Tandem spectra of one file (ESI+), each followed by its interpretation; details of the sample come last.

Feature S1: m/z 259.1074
- large (over 20%): 130.0652 [C9H8N+], 146.0601 [C9H8NO+], 188.0706 [C11H10NO2+ (C3H5NO lost)], 144.0808 [C10H10N+], 259.1072 [C14H15N2O3+ (precursor)], 215.0815 [C12H11N2O2+ (C2H4O lost)], 118.0653 [C8H8N+], 130.0506 [C5H8NO3+]
- small (up to 20%): 186.0914 [C12H12NO+ (C2H3NO2 lost)], 84.0450 [C4H6NO+], 169.0760 [C11H9N2+ (C3H6O3 lost)], 72.0451 [C3H6NO+], 168.0807 [C12H10N+ (C2H5NO3 lost)], 170.0601 [C11H8NO+ (C3H7NO2 lost)], 159.0917 [C10H11N2+], 241.1951, 241.0966 [C14H13N2O2+ (H2O lost)], 213.1234
Annotation: Ion C14H15N2O3+, likely [M+H]+ of C14H14N2O3; structure open. (p = 0.93). Elutes at 603 s.

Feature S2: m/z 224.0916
- large (over 20%): 178.0863 [C10H12NO2+ (CH2O2 lost)], 132.0809 [C9H10N+ (C2H4O4 lost)]
- small (up to 20%): 105.0703 [C8H9+], 224.0912 [C11H14NO4+ (precursor)], 120.0447 [C7H6NO+], 206.1174, 178.0333
Annotation: Ion C11H14NO4+, likely [M+H]+ of C11H13NO4; structure open. (p = 0.98). Elutes at 621 s.
Candidates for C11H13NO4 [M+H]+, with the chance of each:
  0.38 2-(carboxymethylamino)-3-phenylpropanoic acid, O=C(O)CNC(Cc1ccccc1)C(=O)O
  0.62 something else

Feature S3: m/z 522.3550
- large (over 20%): 184.0734 [C5H15NO4P+], 104.1074 [C5H14NO+], 86.0970 [C5H12N+], 522.3615 [C26H53NO7P+ (precursor)]
- small (up to 20%): 125.0000 [C2H6O4P+], 504.3502
Annotation: Fragments are those of a lysophosphatidylcholine. Mass fits LPC 18:1, C26H52NO7P, as [M+H]+. Elutes at 624 s.

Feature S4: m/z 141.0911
- large (over 20%): 95.0860 [C7H11+ (CH2O2 lost)], 86.0041, 81.0705 [C6H9+ (C2H4O2 lost)]
- small (up to 20%): 81.0341 [C5H5O+ (C3H8O lost)], 123.0807 [C8H11O+ (H2O lost)], 95.0134, 141.0916 [C8H13O2+ (precursor)], 95.0091, 93.0705 [C7H9+ (CH4O2 lost)], 71.0498 [C4H7O+ (C4H6O lost)], 95.0497 [C6H7O+ (C2H6O lost)], 99.0445 [C5H7O2+ (C3H6 lost)], 85.0290 [C4H5O2+ (C4H8 lost)], 116.9722, 71.0862 [C5H11+ (C3H2O2 lost)], 99.0808 [C6H11O+ (C2H2O lost)], 79.0548 [C6H7+ (C2H6O2 lost)]
Annotation: Composition C8H13O2+; not identified further. (p = 1.00). Elutes at 624 s.

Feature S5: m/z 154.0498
- large (over 20%): 154.0498 [C7H8NO3+ (precursor)], 137.0233 [C7H5O3+ (NH3 lost)], 108.0448 [C6H6NO+ (CH2O2 lost)]
- small (up to 20%): 109.0287 [C6H5O2+ (CH3NO lost)], 126.0551 [C6H8NO2+ (CO lost)], 81.0341 [C5H5O+ (C2H3NO2 lost)], 80.0501 [C5H6N+ (C2H2O3 lost)], 152.0343, 136.0394 [C7H6NO2+ (H2O lost)], 98.0605 [C5H8NO+ (C2O2 lost)]
Annotation: Composition C7H8NO3+; not identified further. (p = 1.00). Elutes at 627 s.

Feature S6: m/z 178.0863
- large (over 20%): 120.0811 [C8H10N+ (C2H2O2 lost)], 121.0650 [C8H9O+ (C2H3NO lost)], 134.0963 [C9H12N+ (CO2 lost)], 162.0908, 138.1277, 152.1070
- small (up to 20%): 124.0394 [C6H6NO2+ (C4H6 lost)], 134.0599 [C8H8NO+ (C2H4O lost)], 162.1362, 113.9639, 138.0912, 152.0703 [C8H10NO2+ (C2H2 lost)], 93.0705 [C7H9+ (C3H3NO2 lost)], 116.0024, 138.0547 [C7H8NO2+ (C3H4 lost)], 106.0733, 162.0541, 108.0451 [C6H6NO+ (C4H6O lost)]
Annotation: Composition C10H12NO2+; not identified further. (p = 0.99). Elutes at 629 s.
Candidates, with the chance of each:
  0.25 3,4-Methylenedioxy-N-hydroxyamphetamine, CC(Cc1ccc2c(c1)OCO2)NO as [M+H-H2O]+
  0.03 6-hydroxy-3,4-dihydro-1H-isoquinoline-2-carbaldehyde, O=CN1CCc2cc(O)ccc2C1 as [M+H]+
  0.72 something else

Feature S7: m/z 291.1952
- large (over 20%): 275.2004, 95.0860 [C7H11+], 149.0961 [C10H13O+], 107.0859 [C8H11+], 81.0704 [C6H9+], 93.0704 [C7H9+], 79.0548 [C6H7+], 105.0702 [C8H9+], 119.0857 [C9H11+], 91.0547 [C7H7+], 145.1012 [C11H13+], 109.1015 [C8H13+], 95.0496 [C6H7O+], 151.1117 [C10H15O+], 133.1013 [C10H13+], 121.1013 [C9H13+], 147.1168 [C11H15+]
- small (up to 20%): 131.0857 [C10H11+]
Annotation: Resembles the [M+H-2H2O]+ spectrum of FA 18:2;O3 (m/z 293.2111); the precursor differs by -H2. That gives C18H27O3+. The link is tentative. Elutes at 634 s.

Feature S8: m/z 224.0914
- large (over 20%): 178.0862 [C10H12NO2+ (CH2O2 lost)], 132.0809 [C9H10N+ (C2H4O4 lost)]
- small (up to 20%): 178.1219, 71.0862 [C5H11+], 196.1332, 136.1121 [C9H14N+ (C2O4 lost)], 99.0809 [C6H11O+], 105.0703 [C8H9+], 94.0656 [C6H8N+], 120.0446 [C7H6NO+], 122.0602 [C7H8NO+], 224.0914 [C11H14NO4+ (precursor)], 150.1276, 182.1175, 178.0329, 110.0604 [C6H8NO+], 80.0500 [C5H6N+], 103.0546 [C8H7+]
Annotation: Ion C11H14NO4+, likely [M+H]+ of C11H13NO4; structure open. (p = 0.93). Elutes at 645 s.
Candidates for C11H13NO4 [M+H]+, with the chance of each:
  0.36 2-(carboxymethylamino)-3-phenylpropanoic acid, O=C(O)CNC(Cc1ccccc1)C(=O)O
  0.64 something else

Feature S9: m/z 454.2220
- large (over 20%): 159.1168 [C12H15+], 172.0881 [C12H12O+•], 107.0859 [C8H11+], 187.1117 [C13H15O+], 422.1960 [C25H28NO5+ (CH4O lost)], 404.1855 [C25H26NO4+ (CH6O2 lost)], 376.1907 [C24H26NO3+ (C2H6O3 lost)], 152.0342 [C7H6NO3+], 131.0856 [C10H11+], 338.1382 [C20H20NO4+], 105.0703 [C8H9+], 169.1011 [C13H13+], 232.0602 [C12H10NO4+], 386.1748 [C25H24NO3+ (CH8O3 lost)], 286.1066
- small (up to 20%): 96.0448 [C5H6NO+], 91.0547 [C7H7+], 110.0604 [C6H8NO+]
Annotation: Composition C26H32NO6+; not identified further. (p = 0.94). Elutes at 650 s.

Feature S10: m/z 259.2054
- large (over 20%): 259.2056 [C18H27O+ (precursor)], 159.1169 [C12H15+], 105.0702 [C8H9+], 173.1325 [C13H17+ (C5H10O lost)], 241.1950 [C18H25+ (H2O lost)], 145.1012 [C11H13+], 91.0547 [C7H7+], 119.0857 [C9H11+], 131.0856 [C10H11+], 139.0390, 117.0701 [C9H9+], 133.1013 [C10H13+], 171.1168 [C13H15+ (C5H12O lost)], 147.1167 [C11H15+], 185.1325 [C14H17+ (C4H10O lost)], 187.1482 [C14H19+ (C4H8O lost)], 167.0703, 93.0703 [C7H9+]
Annotation: Level 4: C18H27O+. Elutes at 657 s.

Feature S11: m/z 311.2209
- large (over 20%): 209.1173 [C12H17O3+], 237.1121, 293.2101, 311.2194 [C18H31O4+ (precursor)], 133.1013 [C10H13+], 275.2005 [C18H27O2+ (2 H2O lost)], 95.0860 [C7H11+], 167.1067 [C10H15O2+], 81.0705 [C6H9+]
- small (up to 20%): 255.1225, 109.1015 [C8H13+], 91.0548 [C7H7+], 93.0704 [C7H9+], 153.0546 [C8H9O3+], 99.0808 [C6H11O+], 247.2057 [C17H27O+ (CH2O2 + H2O lost)], 107.0859 [C8H11+], 119.0858 [C9H11+]
Annotation: Composition C18H31O4+; not identified further. (p = 0.99). Elutes at 660 s.

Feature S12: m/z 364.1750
- large (over 20%): 170.0447 [C7H8NO4+], 248.1280 [C14H18NO3+], 222.0760 [C11H12NO4+], 364.1758 [C19H26NO6+ (precursor)]
- small (up to 20%): 230.1175 [C14H16NO2+], 152.0342 [C7H6NO3+], 95.0860 [C7H11+], 138.0550 [C7H8NO2+], 200.0916 [C9H14NO4+], 220.1335 [C13H18NO2+], 328.1541 [C19H22NO4+ (2 H2O lost)], 250.0708 [C12H12NO5+], 204.0654 [C11H10NO3+], 81.0704 [C6H9+], 180.0655 [C9H10NO3+], 147.0804 [C10H11O+], 108.0811 [C7H10N+], 243.1379 [C16H19O2+]
Annotation: Ion C19H26NO6+, likely [M+H]+ of C19H25NO6; structure open. (p = 0.93). Elutes at 681 s.

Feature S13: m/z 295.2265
- large (over 20%): 279.2316, 99.0809 [C6H11O+], 71.0862 [C5H11+], 81.0705 [C6H9+], 95.0860 [C7H11+], 147.1168 [C11H15+], 261.2211, 113.0964 [C7H13O+], 93.0703 [C7H9+], 109.1015 [C8H13+], 107.0859 [C8H11+], 85.1017 [C6H13+], 105.0703 [C8H9+], 121.1013 [C9H13+], 133.1013 [C10H13+], 165.1275 [C11H17O+], 163.1481 [C12H19+]
- small (up to 20%): 83.0861 [C6H11+]
Annotation: Formula C18H30O3 ([M+H]+), rings plus double bonds: 4. No structure assigned. Elutes at 682 s.

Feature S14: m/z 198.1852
- large (over 20%): 198.1852 [C12H24NO+ (precursor)], 86.0606 [C4H8NO+]
- small (up to 20%): 83.0861 [C6H11+], 71.0862 [C5H11+], 110.0967 [C7H12N+ (C5H12O lost)], 97.1016 [C7H13+], 114.0916 [C6H12NO+ (C6H12 lost)], 111.0807 [C7H11O+ (C5H13N lost)], 93.0704 [C7H9+], 96.0812 [C6H10N+], 100.0761 [C5H10NO+ (C7H14 lost)], 180.1747 [C12H22N+ (H2O lost)], 128.1071 [C7H14NO+ (C5H10 lost)], 121.1014 [C9H13+ (C3H11NO lost)], 111.1171 [C8H15+ (C4H9NO lost)], 107.0859 [C8H11+ (C4H13NO lost)], 113.0837, 85.1017 [C6H13+]
Annotation: Ion C12H24NO+, likely [M+H]+ of C12H23NO; structure open. (p = 0.99). Elutes at 694 s.

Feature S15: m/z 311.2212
- large (over 20%): 293.2110 [C18H29O3+ (H2O lost)], 105.0703 [C8H9+], 95.0860 [C7H11+], 275.2005 [C18H27O2+ (2 H2O lost)], 81.0705 [C6H9+], 93.0704 [C7H9+], 109.1016 [C8H13+]
- small (up to 20%): 107.0860 [C8H11+], 79.0548 [C6H7+], 311.2203 [C18H31O4+ (precursor)], 83.0861 [C6H11+], 91.0547 [C7H7+], 71.0862 [C5H11+], 137.0961 [C9H13O+], 121.1014 [C9H13+], 99.0809 [C6H11O+], 119.0857 [C9H11+], 119.0494 [C8H7O+]
Annotation: Composition C18H31O4+; not identified further. (p = 1.00). Elutes at 694 s.

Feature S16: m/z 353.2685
- large (over 20%): 261.2212 [C18H29O+ (C3H8O3 lost)], 81.0705 [C6H9+], 95.0860 [C7H11+], 93.0704 [C7H9+], 107.0859 [C8H11+], 243.2107 [C18H27+], 79.0549 [C6H7+], 109.1016 [C8H13+], 121.1014 [C9H13+], 135.1169 [C10H15+], 149.1326 [C11H17+], 131.0856 [C10H11+], 91.0547 [C7H7+], 163.1481 [C12H19+], 145.1012 [C11H13+], 105.0703 [C8H9+], 173.1326 [C13H17+], 123.1171 [C9H15+]
Annotation: Lipid MG 18:3 (C21H36O4, [M+H]+); chains and positions are not fixed. (p = 0.92). Elutes at 696 s.

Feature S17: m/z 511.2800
- large (over 20%): 475.2591 [C29H35N2O4+ (2 H2O lost)], 493.2695 [C29H37N2O5+ (H2O lost)], 139.0866 [C7H11N2O+], 183.0767 [C8H11N2O3+], 457.2484 [C29H33N2O3+ (3 H2O lost)]
- small (up to 20%): 277.1588 [C20H21O+], 122.0602 [C7H8NO+], 164.0705 [C9H10NO2+], 140.0705 [C7H10NO2+], 70.0658 [C4H8N+], 97.0764 [C5H9N2+], 253.1584 [C18H21O+], 440.2220 [C29H30NO3+ (H9NO3 lost)], 267.1742 [C19H23O+], 181.0977 [C9H13N2O2+], 319.1692 [C22H23O2+], 175.1117 [C12H15O+], 249.1638 [C19H21+]
Annotation: Composition C29H39N2O6+; not identified further. (p = 1.00). Elutes at 700 s.

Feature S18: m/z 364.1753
- large (over 20%): 170.0448 [C7H8NO4+], 248.1281 [C14H18NO3+], 222.0761 [C11H12NO4+]
- small (up to 20%): 230.1175 [C14H16NO2+], 152.0342 [C7H6NO3+], 328.1543 [C19H22NO4+ (2 H2O lost)], 250.0708 [C12H12NO5+], 204.0654 [C11H10NO3+], 180.0655 [C9H10NO3+], 138.0550 [C7H8NO2+], 81.0705 [C6H9+], 108.0811 [C7H10N+], 126.0552 [C6H8NO2+]
Annotation: Ion C19H26NO6+, likely [M+H]+ of C19H25NO6; structure open. (p = 0.96). Elutes at 705 s.

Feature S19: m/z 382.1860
- large (over 20%): 202.1073 [C9H16NO4+], 88.0398 [C3H6NO2+], 95.0860 [C7H11+], 138.0914 [C8H12NO+], 382.1860 [C19H28NO7+ (precursor)], 200.0919 [C9H14NO4+], 364.1751 [C19H26NO6+ (H2O lost)], 123.0806 [C8H11O+], 174.1125 [C8H16NO3+], 156.1020 [C8H14NO2+]
- small (up to 20%): 326.1230 [C15H20NO7+ (C4H8 lost)], 81.0705 [C6H9+], 312.1077 [C14H18NO7+ (C5H10 lost)], 181.0860 [C10H13O3+], 110.0968 [C7H12N+], 93.0704 [C7H9+], 238.1436 [C13H20NO3+], 163.0755 [C10H11O2+]
Annotation: Ion C19H28NO7+, likely [M+H]+ of C19H27NO7; structure open. (p = 0.76). Elutes at 717 s.

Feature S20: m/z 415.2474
- large (over 20%): 161.0960 [C11H13O+], 95.0496 [C6H7O+], 107.0859 [C8H11+], 119.0857 [C9H11+], 133.1012 [C10H13+], 109.0651 [C7H9O+], 105.0702 [C8H9+], 93.0704 [C7H9+], 109.1015 [C8H13+], 95.0860 [C7H11+], 145.1011 [C11H13+], 81.0704 [C6H9+], 143.0856 [C11H11+], 121.0650 [C8H9O+], 123.0806 [C8H11O+], 121.1013 [C9H13+], 173.1325, 149.0961 [C10H13O+]
Annotation: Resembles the [M+H]+ spectrum of Atranone B (COC1=C(C(C)C)C2CC=C(C)C3OC(C)(O)C4C(=O)OC(=C(C)CCC2(C)OC1=O)C34, m/z 447.2377); the precursor differs by -O2. Ion C25H35O5+, neutral C25H34O5. The formula is firmer than the structure. Elutes at 731 s.

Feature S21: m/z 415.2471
- large (over 20%): 119.0858 [C9H11+], 161.0961 [C11H13O+]
- small (up to 20%): 93.0704 [C7H9+], 107.0859 [C8H11+], 95.0860 [C7H11+], 133.1014 [C10H13+], 109.1016 [C8H13+], 105.0703 [C8H9+], 109.0652 [C7H9O+], 95.0497 [C6H7O+], 81.0705 [C6H9+], 121.0651 [C8H9O+], 91.0550 [C7H7+], 145.1013 [C11H13+], 121.1014 [C9H13+], 123.0807 [C8H11O+], 143.0856 [C11H11+], 131.0859 [C10H11+]
Annotation: Composition C25H35O5+; not identified further. (p = 0.98). Elutes at 768 s.

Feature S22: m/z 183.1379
- large (over 20%): 183.1381 [C11H19O2+ (precursor)], 71.0135 [C3H3O2+], 113.0601 [C6H9O2+ (C5H10 lost)]
- small (up to 20%): 81.0705 [C6H9+], 95.0860 [C7H11+ (C4H8O2 lost)], 99.0445 [C5H7O2+ (C6H12 lost)], 127.0755 [C7H11O2+ (C4H8 lost)], 81.0341 [C5H5O+], 118.9676, 71.0498 [C4H7O+], 93.0704 [C7H9+ (C4H10O2 lost)], 97.1017 [C7H13+ (C4H6O2 lost)], 79.0550 [C6H7+], 113.9639, 83.0497 [C5H7O+], 71.0863 [C5H11+], 95.0497 [C6H7O+ (C5H12O lost)], 97.0653 [C6H9O+ (C5H10O lost)]
Annotation: Ion C11H19O2+, likely [M+H]+ of C11H18O2; structure open. (p = 0.97). Elutes at 773 s.
Candidates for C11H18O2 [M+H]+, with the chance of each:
  0.14 2-hexyl-2,3-dihydropyran-4-one, CCCCCCC1CC(=O)C=CO1
  0.86 something else

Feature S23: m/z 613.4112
- large (over 20%): 95.0860 [C7H11+], 109.1016 [C8H13+], 99.0809, 107.0859 [C8H11+], 93.0704 [C7H9+], 121.1013 [C9H13+], 119.0858 [C9H11+], 137.0962 [C9H13O+], 123.0807 [C8H11O+], 133.1014 [C10H13+], 81.0705 [C6H9+], 161.0960 [C11H13O+], 173.1324 [C13H17+], 121.0651 [C8H9O+], 95.0497 [C6H7O+], 105.0704 [C8H9+], 109.0652 [C7H9O+], 145.1015 [C11H13+]
Annotation: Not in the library, but it fragments like carbenoxolone (CC1(C(=O)O)CCC2(C)CCC3(C)C(=CC(=O)C4C5(C)CCC(OC(=O)CCC(=O)O)C(C)(C)C5CCC43C)C2C1) offset by +42.0470 = +C3H6. That gives C37H56O7 ([M+H]+). Treat the relationship as a lead only. Elutes at 778 s.

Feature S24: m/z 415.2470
- large (over 20%): 119.0858 [C9H11+], 161.0961 [C11H13O+], 95.0497 [C6H7O+], 133.1013 [C10H13+], 109.0653 [C7H9O+], 93.0705 [C7H9+], 107.0859 [C8H11+], 105.0703 [C8H9+], 95.0861 [C7H11+], 81.0705 [C6H9+], 145.1012 [C11H13+], 143.0858 [C11H11+], 109.1016 [C8H13+], 121.0651 [C8H9O+], 121.1015 [C9H13+], 123.0807 [C8H11O+]
- small (up to 20%): 149.0962 [C10H13O+], 219.1385 [C14H19O2+]
Annotation: Composition C25H35O5+; not identified further. (p = 0.98). Elutes at 793 s.

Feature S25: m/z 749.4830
- large (over 20%): 125.0963 [C8H13O+], 149.0963 [C10H13O+], 107.0860 [C8H11+], 153.0912 [C9H13O2+], 123.0807 [C8H11O+], 247.1694 [C16H23O2+], 109.1016 [C8H13+], 171.1018 [C9H15O3+]
- small (up to 20%): 95.0860 [C7H11+], 81.0705 [C6H9+], 109.0654 [C7H9O+], 135.0808 [C9H11O+], 93.0705 [C7H9+], 121.1015 [C9H13+], 133.1015 [C10H13+], 137.0962 [C9H13O+], 639.4228, 705.4573 [C40H65O10+ (C2H4O lost)]
Annotation: Composition C42H69O11+; not identified further. (p = 0.96). Elutes at 801 s.

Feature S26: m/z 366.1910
- large (over 20%): 138.0187 [C6H4NO3+], 242.1023 [C11H16NO5+], 320.1857 [C18H26NO4+ (CH2O2 lost)], 234.1125 [C13H16NO3+], 366.1911 [C19H28NO6+ (precursor)], 123.0807 [C8H11O+]
- small (up to 20%): 198.1125 [C10H16NO3+], 95.0860 [C7H11+], 154.0499 [C7H8NO3+], 156.0291 [C6H6NO4+], 81.0341 [C5H5O+], 288.1077, 112.0396 [C5H6NO2+], 202.1075 [C9H16NO4+], 138.0914 [C8H12NO+], 224.0916 [C11H14NO4+], 126.0551 [C6H8NO2+], 140.0342 [C6H6NO3+]
Annotation: Ion C19H28NO6+, likely [M+H]+ of C19H27NO6; structure open. (p = 0.98). Elutes at 805 s.
Candidates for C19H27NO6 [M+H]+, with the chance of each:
  0.45 Harzianic acid, CCCC=CC=CC(O)=C1C(=O)C(CC(O)(C(=O)O)C(C)C)N(C)C1=O
  0.55 something else

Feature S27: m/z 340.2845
- large (over 20%): 340.2848 [C20H38NO3+ (precursor)], 298.2740 [C18H36NO2+ (C2H2O lost)], 280.2635 [C18H34NO+ (C2H4O2 lost)]
- small (up to 20%): 83.0862 [C6H11+], 95.0860 [C7H11+], 81.0705 [C6H9+], 142.1592 [C9H20N+], 97.1017 [C7H13+], 109.1016 [C8H13+], 263.2372 [C18H31O+ (C2H7NO2 lost)], 154.1228 [C9H16NO+], 133.1014 [C10H13+], 172.1332 [C9H18NO2+], 322.2740 [C20H36NO2+ (H2O lost)], 245.2262 [C18H29+ (C2H9NO3 lost)], 111.1171 [C8H15+], 123.1171 [C9H15+], 119.0859 [C9H11+]
Annotation: Composition C20H38NO3+; not identified further. (p = 1.00). Elutes at 805 s.

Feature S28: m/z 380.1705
- large (over 20%): 93.0704 [C7H9+], 218.1176 [C13H16NO2+], 380.1693 [C19H26NO7+ (precursor)], 135.0806 [C9H11O+], 138.0187 [C6H4NO3+], 362.1596 [C19H24NO6+ (H2O lost)], 236.1281 [C13H18NO3+], 202.1073 [C9H16NO4+], 88.0399 [C3H6NO2+], 156.0291 [C6H6NO4+], 161.0597 [C10H9O2+], 179.0705 [C10H11O3+], 200.0917 [C9H14NO4+], 95.0861 [C7H11+], 89.0603 [C4H9O2+], 107.0496 [C7H7O+]
- small (up to 20%): 91.0547 [C7H7+], 123.0806 [C8H11O+]
Annotation: Ion C19H26NO7+, likely [M+H]+ of C19H25NO7; structure open. (p = 0.79). Elutes at 809 s.

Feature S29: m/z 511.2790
- large (over 20%): 420.2169 [C26H30NO4+ (C3H9NO2 lost)], 493.2689 [C29H37N2O5+ (H2O lost)], 438.2273 [C26H32NO5+ (C3H7NO lost)], 100.0398 [C4H6NO2+], 352.1913 [C22H26NO3+], 109.1017 [C8H13+], 251.1793 [C19H23+], 402.2067 [C26H28NO3+], 269.1898 [C19H25O+], 392.2242 [C25H30NO3+], 475.2593 [C29H35N2O4+ (2 H2O lost)], 321.1851 [C22H25O2+], 154.0500 [C7H8NO3+], 374.2120 [C25H28NO2+], 91.0547 [C7H7+], 121.1014 [C9H13+], 81.0705 [C6H9+], 93.0704 [C7H9+]
Annotation: Ion C29H39N2O6+, likely [M+H]+ of C29H38N2O6; structure open. (p = 0.98). Elutes at 811 s.
Candidates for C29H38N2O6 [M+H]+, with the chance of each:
  0.10 Maltophilin, CCC1CC2CC3C4CC=CC(=O)NCCC(O)C5NC(=O)C(=C(O)C=CC4CC(=O)C3C2C1C)C5=O
  0.90 something else

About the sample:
Instrument: Q Exactive
Sample: medium: SY; run type: medium control; extract: methanol
Study: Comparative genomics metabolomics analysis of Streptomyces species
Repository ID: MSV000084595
